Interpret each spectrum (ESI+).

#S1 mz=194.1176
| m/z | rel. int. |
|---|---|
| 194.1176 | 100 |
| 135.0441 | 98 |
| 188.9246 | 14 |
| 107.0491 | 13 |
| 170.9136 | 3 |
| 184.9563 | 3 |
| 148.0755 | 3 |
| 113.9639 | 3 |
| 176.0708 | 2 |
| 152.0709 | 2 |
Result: The ion is C11H16NO2+. Elutes at 4.4 min.
Fragment ions: m/z 107.0491 C7H7O+; m/z 135.0441 C8H7O2+; m/z 194.1176 precursor

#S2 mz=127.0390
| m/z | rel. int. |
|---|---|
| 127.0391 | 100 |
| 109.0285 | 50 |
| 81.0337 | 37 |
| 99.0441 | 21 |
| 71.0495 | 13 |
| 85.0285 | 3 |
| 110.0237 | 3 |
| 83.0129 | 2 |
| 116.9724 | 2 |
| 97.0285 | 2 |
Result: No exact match. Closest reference: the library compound, Cc1cc(O)c(C)o1 ([M+H]+ 113.0597), shifted by +13.9793 (+O -H2). Likely C6H6O3, observed as [M+H]+. Reads as CH2 oxidized to a carbonyl. The link is tentative. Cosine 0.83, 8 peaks. Elutes at 4.4 min.
Fragment ions: m/z 71.0495 C4H7O+; m/z 81.0337 C5H5O+; m/z 83.0129 C4H3O2+; m/z 85.0285 C4H5O2+; m/z 99.0441 C5H7O2+; m/z 109.0285 C6H5O2+; m/z 127.0391 precursor

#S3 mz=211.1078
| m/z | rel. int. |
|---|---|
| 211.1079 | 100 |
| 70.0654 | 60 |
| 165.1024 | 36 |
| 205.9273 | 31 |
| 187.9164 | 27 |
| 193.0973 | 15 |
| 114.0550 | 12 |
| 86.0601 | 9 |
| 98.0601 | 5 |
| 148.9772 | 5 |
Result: Likely formula C10H14N2O3 ([M+H]+, ion C10H15N2O3+). Class: Carboxylic acids and derivatives. Elutes at 4.4 min.
Fragment ions: m/z 70.0654 C4H8N+; m/z 86.0601 C4H8NO+; m/z 98.0601 C5H8NO+; m/z 114.0550 C5H8NO2+; m/z 165.1024 C9H13N2O+; m/z 193.0973 C10H13N2O2+; m/z 211.1079 precursor
Possible structures for C10H14N2O3 [M+H]+ (probability): Pelopurin A, O=C1C2CCCN2C(=O)C2(O)CCCN12, p=0.25; Cyclic-Pro-hyp, O=C1C2CC(O)CN2C(=O)C2CCCN12, p=0.09; C=CCC1C(=O)N2CCCC2C(=O)N1O, p=0.03; O=C1C2C(O)CCN2C(=O)C2CCCN12 (in silico), p=0.03; none of these, p=0.60

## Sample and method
Organism or sample type: Penicillium
Instrument: Q Exactive
This injection: extract: methanol-water (1:1); method: Scherzo column, positive ESI, Q Exactive; material: fungal Filtrate
Study: Tomato Endophyte Positive Mode
Keywords: Tomato, Endophyte
Repository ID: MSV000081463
